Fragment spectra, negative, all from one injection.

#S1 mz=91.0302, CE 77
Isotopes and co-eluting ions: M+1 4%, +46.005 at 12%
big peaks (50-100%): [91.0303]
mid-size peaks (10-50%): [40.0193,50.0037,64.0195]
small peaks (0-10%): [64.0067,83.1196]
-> Ion formula C5H3N2-; adduct and structure open. Retention time: 0.6 min.
Peak formulas, by exact mass: m/z 50.0037 C3N- loss of C2H3N | m/z 64.0067 C3N2-• | m/z 64.0195 C4H2N- loss of HCN | m/z 91.0303 C5H3N2- (precursor)

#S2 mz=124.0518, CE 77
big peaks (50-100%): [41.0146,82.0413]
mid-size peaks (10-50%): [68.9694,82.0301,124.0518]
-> Ion formula C5H6N3O-; adduct and structure open. Retention time: 0.5 min.
Peak formulas, by exact mass: m/z 82.0301 C4H4NO- loss of CH2N2 | m/z 82.0413 C3H4N3- loss of C2H2O | m/z 124.0518 C5H6N3O- (precursor)

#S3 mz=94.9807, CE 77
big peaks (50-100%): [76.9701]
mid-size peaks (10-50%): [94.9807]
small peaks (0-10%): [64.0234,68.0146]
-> Ion formula CH3O3S-; adduct and structure open. Retention time: 0.5 min.
Structure candidates for CH4O3S [M-H]-, most likely first: Methanesulfonic acid, CS(=O)(=O)O: 0.28 | C=S(=O)(O)O: 0.04 | other: 0.68
Peak formulas, by exact mass: m/z 76.9701 CHO2S- loss of H2O | m/z 94.9807 CH3O3S- (precursor)

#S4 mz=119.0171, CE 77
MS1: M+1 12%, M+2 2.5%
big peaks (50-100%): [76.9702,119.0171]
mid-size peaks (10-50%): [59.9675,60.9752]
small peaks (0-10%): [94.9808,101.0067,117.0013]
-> Ion formula probably C4H7O2S-. Likely class: Sulfonyls. Retention time: 0.5 min.
Peak formulas, by exact mass: m/z 60.9752 CHOS- loss of C3H6O | m/z 76.9702 CHO2S- loss of C3H6 | m/z 101.0067 C4H5OS- loss of H2O | m/z 119.0171 C4H7O2S- (precursor)

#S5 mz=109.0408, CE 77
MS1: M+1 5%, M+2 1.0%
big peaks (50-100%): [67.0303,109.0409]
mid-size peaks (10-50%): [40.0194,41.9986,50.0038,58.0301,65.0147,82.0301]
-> Ion C5H5N2O-, likely [M-H]- of C5H6N2O; structure open. Retention time: 0.5 min.
Structure candidates for C5H6N2O [M-H]-, most likely first: N-[(Z)-2-cyanoethenyl]acetamide, CC(=O)NC=CC#N: 0.31 | N-(1-cyanoethenyl)acetamide, C=C(C#N)NC(C)=O: 0.08 | other: 0.61
Peak formulas, by exact mass: m/z 40.0194 C2H2N- loss of C3H3NO | m/z 41.9986 CNO- loss of C4H5N | m/z 50.0038 C3N- loss of C2H5NO | m/z 65.0147 C3HN2- loss of C2H4O | m/z 67.0303 C3H3N2- loss of C2H2O | m/z 82.0301 C4H4NO- loss of HCN | m/z 109.0409 C5H5N2O- (precursor)

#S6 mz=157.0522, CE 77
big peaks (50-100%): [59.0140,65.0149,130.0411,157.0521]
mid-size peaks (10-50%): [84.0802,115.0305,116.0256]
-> Ion C8H5N4-, likely [M-H]- of C8H6N4; structure open. Retention time: 0.5 min.
Structure candidates for C8H6N4 [M-H]-, most likely first: [3-(cyanoamino)phenyl]cyanamide, N#CNc1cccc(NC#N)c1: 0.05 | [2-(cyanoamino)phenyl]cyanamide, N#CNc1ccccc1NC#N: 0.05 | quinoxaline-2,3-diimine, N=C1N=c2ccccc2=NC1=N: 0.05 | [4-(cyanoamino)phenyl]cyanamide, N#CNc1ccc(NC#N)cc1: 0.04 | other: 0.81
Peak formulas, by exact mass: m/z 65.0149 C3HN2- loss of C5H4N2 | m/z 130.0411 C7H4N3- loss of HCN | m/z 157.0521 C8H5N4- (precursor)

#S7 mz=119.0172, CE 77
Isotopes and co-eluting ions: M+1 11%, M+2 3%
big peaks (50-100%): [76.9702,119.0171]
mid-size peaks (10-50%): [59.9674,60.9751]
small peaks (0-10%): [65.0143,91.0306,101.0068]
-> Ion formula probably C4H7O2S-. Likely class: Sulfonyls. Retention time: 0.4 min.
Peak formulas, by exact mass: m/z 60.9751 CHOS- loss of C3H6O | m/z 76.9702 CHO2S- loss of C3H6 | m/z 101.0068 C4H5OS- loss of H2O | m/z 119.0171 C4H7O2S- (precursor)

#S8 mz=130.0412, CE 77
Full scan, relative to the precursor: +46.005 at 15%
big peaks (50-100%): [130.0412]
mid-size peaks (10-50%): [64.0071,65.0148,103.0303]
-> Ion C7H4N3-, likely [M-H]- of C7H5N3; structure open. Retention time: 0.4 min.
Structure candidates for C7H5N3 [M-H]-, most likely first: 2-(1,3-dihydropyrrol-2-ylidene)propanedinitrile, N#CC(C#N)=C1CC=CN1: 0.21 | N#CC(C#N)n1cccc1 (in silico): 0.04 | other: 0.75
Peak formulas, by exact mass: m/z 64.0071 C3N2-• | m/z 65.0148 C3HN2- loss of C4H3N | m/z 130.0412 C7H4N3- (precursor)

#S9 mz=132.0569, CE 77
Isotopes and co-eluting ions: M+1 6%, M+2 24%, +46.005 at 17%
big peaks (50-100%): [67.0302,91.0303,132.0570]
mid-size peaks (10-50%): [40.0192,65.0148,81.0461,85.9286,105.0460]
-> Ion formula C7H6N3-; adduct and structure open. Retention time: 0.5 min.
Peak formulas, by exact mass: m/z 40.0192 C2H2N- loss of C5H4N2 | m/z 65.0148 C3HN2- loss of C4H5N | m/z 67.0302 C3H3N2- loss of C4H3N | m/z 91.0303 C5H3N2- loss of C2H3N | m/z 105.0460 C6H5N2- loss of HCN | m/z 132.0570 C7H6N3- (precursor)

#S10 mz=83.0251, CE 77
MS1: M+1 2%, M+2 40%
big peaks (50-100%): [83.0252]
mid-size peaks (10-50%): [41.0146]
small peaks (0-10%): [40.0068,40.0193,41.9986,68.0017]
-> Ion formula C3H3N2O-; adduct and structure open. Retention time: 0.5 min.
Peak formulas, by exact mass: m/z 40.0193 C2H2N- loss of HNCO | m/z 41.9986 CNO- loss of C2H3N | m/z 68.0017 C2N2O-• | m/z 83.0252 C3H3N2O- (precursor)

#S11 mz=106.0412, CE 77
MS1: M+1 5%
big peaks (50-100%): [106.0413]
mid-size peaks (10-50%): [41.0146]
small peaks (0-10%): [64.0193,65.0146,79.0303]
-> Ion C5H4N3-, likely [M-H]- of C5H5N3; structure open. Retention time: 0.5 min.
Structure candidates for C5H5N3 [M-H]-, most likely first: 5-ethynyl-1H-imidazol-2-amine, C#Cc1cnc(N)[nH]1: 0.11 | CC(CC#N)=NC#N (in silico): 0.04 | other: 0.85
Peak formulas, by exact mass: m/z 64.0193 C4H2N- loss of CH2N2 | m/z 65.0146 C3HN2- loss of C2H3N | m/z 106.0413 C5H4N3- (precursor)

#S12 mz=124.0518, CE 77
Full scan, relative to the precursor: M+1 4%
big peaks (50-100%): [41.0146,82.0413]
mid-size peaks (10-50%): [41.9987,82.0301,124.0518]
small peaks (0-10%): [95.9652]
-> Ion formula C5H6N3O-; adduct and structure open. Retention time: 0.5 min.
Peak formulas, by exact mass: m/z 41.9987 CNO- loss of C4H6N2 | m/z 82.0301 C4H4NO- loss of CH2N2 | m/z 82.0413 C3H4N3- loss of C2H2O | m/z 124.0518 C5H6N3O- (precursor)

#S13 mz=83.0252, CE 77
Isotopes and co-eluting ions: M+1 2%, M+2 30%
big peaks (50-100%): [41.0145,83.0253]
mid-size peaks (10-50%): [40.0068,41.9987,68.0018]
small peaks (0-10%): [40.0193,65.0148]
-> Ion C3H3N2O-, likely [M-H]- of C3H4N2O; structure open. Retention time: 0.5 min.
Structure candidates for C3H4N2O [M-H]-, most likely first: N-cyanoacetamide, CC(=O)NC#N: 0.25 | other: 0.75
Peak formulas, by exact mass: m/z 40.0193 C2H2N- loss of HNCO | m/z 41.9987 CNO- loss of C2H3N | m/z 65.0148 C3HN2- loss of H2O | m/z 68.0018 C2N2O-• | m/z 83.0253 C3H3N2O- (precursor)

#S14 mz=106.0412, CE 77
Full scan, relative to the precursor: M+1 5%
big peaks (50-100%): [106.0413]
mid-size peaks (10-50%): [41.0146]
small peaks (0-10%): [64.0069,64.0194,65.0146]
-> Ion C5H4N3-, likely [M-H]- of C5H5N3; structure open. Retention time: 0.5 min.
Structure candidates for C5H5N3 [M-H]-, most likely first: 5-ethynyl-1H-imidazol-2-amine, C#Cc1cnc(N)[nH]1: 0.11 | CC(CC#N)=NC#N (in silico): 0.04 | other: 0.85
Peak formulas, by exact mass: m/z 64.0194 C4H2N- loss of CH2N2 | m/z 65.0146 C3HN2- loss of C2H3N | m/z 106.0413 C5H4N3- (precursor)

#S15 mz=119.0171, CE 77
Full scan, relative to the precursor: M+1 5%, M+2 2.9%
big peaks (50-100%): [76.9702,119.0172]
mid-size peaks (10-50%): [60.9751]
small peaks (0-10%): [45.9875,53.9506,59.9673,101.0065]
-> Ion formula probably C4H7O2S-. Likely class: Sulfonyls. Retention time: 0.6 min.
Peak formulas, by exact mass: m/z 60.9751 CHOS- loss of C3H6O | m/z 76.9702 CHO2S- loss of C3H6 | m/z 101.0065 C4H5OS- loss of H2O | m/z 119.0172 C4H7O2S- (precursor)

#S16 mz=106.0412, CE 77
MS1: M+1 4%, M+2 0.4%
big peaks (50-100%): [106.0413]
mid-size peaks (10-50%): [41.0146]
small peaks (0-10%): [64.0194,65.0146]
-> Ion C5H4N3-, likely [M-H]- of C5H5N3; structure open. Retention time: 0.4 min.
Structure candidates for C5H5N3 [M-H]-, most likely first: 5-ethynyl-1H-imidazol-2-amine, C#Cc1cnc(N)[nH]1: 0.11 | CC(CC#N)=NC#N (in silico): 0.04 | other: 0.85
Peak formulas, by exact mass: m/z 64.0194 C4H2N- loss of CH2N2 | m/z 65.0146 C3HN2- loss of C2H3N | m/z 106.0413 C5H4N3- (precursor)

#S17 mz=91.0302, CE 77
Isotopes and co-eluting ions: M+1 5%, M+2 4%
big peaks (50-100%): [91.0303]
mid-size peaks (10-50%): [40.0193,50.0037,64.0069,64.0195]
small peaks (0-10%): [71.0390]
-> Ion formula C5H3N2-; adduct and structure open. Retention time: 0.4 min.
Peak formulas, by exact mass: m/z 50.0037 C3N- loss of C2H3N | m/z 64.0069 C3N2-• | m/z 64.0195 C4H2N- loss of HCN | m/z 91.0303 C5H3N2- (precursor)

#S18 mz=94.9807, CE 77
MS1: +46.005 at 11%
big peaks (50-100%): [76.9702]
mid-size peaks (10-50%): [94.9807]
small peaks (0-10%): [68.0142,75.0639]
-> Ion formula CH3O3S-; adduct and structure open. Retention time: 0.6 min.
Structure candidates for CH4O3S [M-H]-, most likely first: Methanesulfonic acid, CS(=O)(=O)O: 0.28 | C=S(=O)(O)O: 0.04 | other: 0.68
Peak formulas, by exact mass: m/z 76.9702 CHO2S- loss of H2O | m/z 94.9807 CH3O3S- (precursor)

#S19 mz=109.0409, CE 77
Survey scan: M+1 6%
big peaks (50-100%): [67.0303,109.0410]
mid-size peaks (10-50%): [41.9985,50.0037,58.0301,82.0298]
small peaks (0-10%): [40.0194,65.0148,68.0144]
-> Ion C5H5N2O-, likely [M-H]- of C5H6N2O; structure open. Retention time: 0.4 min.
Structure candidates for C5H6N2O [M-H]-, most likely first: N-[(Z)-2-cyanoethenyl]acetamide, CC(=O)NC=CC#N: 0.31 | N-(1-cyanoethenyl)acetamide, C=C(C#N)NC(C)=O: 0.08 | other: 0.61
Peak formulas, by exact mass: m/z 40.0194 C2H2N- loss of C3H3NO | m/z 41.9985 CNO- loss of C4H5N | m/z 50.0037 C3N- loss of C2H5NO | m/z 65.0148 C3HN2- loss of C2H4O | m/z 67.0303 C3H3N2- loss of C2H2O | m/z 68.0144 C3H2NO- loss of C2H3N | m/z 82.0298 C4H4NO- loss of HCN | m/z 109.0410 C5H5N2O- (precursor)

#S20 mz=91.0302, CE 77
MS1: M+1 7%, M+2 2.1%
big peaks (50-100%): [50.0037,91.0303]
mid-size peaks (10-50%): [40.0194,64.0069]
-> Ion formula C5H3N2-; adduct and structure open. Retention time: 0.5 min.
Peak formulas, by exact mass: m/z 50.0037 C3N- loss of C2H3N | m/z 64.0069 C3N2-• | m/z 91.0303 C5H3N2- (precursor)

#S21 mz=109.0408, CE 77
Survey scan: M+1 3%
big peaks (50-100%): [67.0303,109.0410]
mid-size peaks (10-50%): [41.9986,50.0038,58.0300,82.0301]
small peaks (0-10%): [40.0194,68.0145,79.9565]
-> Ion C5H5N2O-, likely [M-H]- of C5H6N2O; structure open. Retention time: 0.5 min.
Structure candidates for C5H6N2O [M-H]-, most likely first: N-[(Z)-2-cyanoethenyl]acetamide, CC(=O)NC=CC#N: 0.31 | N-(1-cyanoethenyl)acetamide, C=C(C#N)NC(C)=O: 0.08 | other: 0.61
Peak formulas, by exact mass: m/z 40.0194 C2H2N- loss of C3H3NO | m/z 41.9986 CNO- loss of C4H5N | m/z 50.0038 C3N- loss of C2H5NO | m/z 67.0303 C3H3N2- loss of C2H2O | m/z 68.0145 C3H2NO- loss of C2H3N | m/z 82.0301 C4H4NO- loss of HCN | m/z 109.0410 C5H5N2O- (precursor)

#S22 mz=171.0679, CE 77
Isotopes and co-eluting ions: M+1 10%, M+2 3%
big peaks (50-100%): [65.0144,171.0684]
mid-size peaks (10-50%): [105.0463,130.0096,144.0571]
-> Ion formula C9H7N4-; adduct and structure open. Retention time: 0.4 min.
Peak formulas, by exact mass: m/z 65.0144 C3HN2- loss of C6H6N2 | m/z 105.0463 C6H5N2- loss of C3H2N2 | m/z 144.0571 C8H6N3- loss of HCN | m/z 171.0684 C9H7N4- (precursor)

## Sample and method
Sample origin: Escherichia coli
Acquired on: Thermo Orbitrap Exploris 240
Material: bacterial cell pellet
Treatment: untreated growth control
Time: 2 h
Strain: clinical isolate
Title: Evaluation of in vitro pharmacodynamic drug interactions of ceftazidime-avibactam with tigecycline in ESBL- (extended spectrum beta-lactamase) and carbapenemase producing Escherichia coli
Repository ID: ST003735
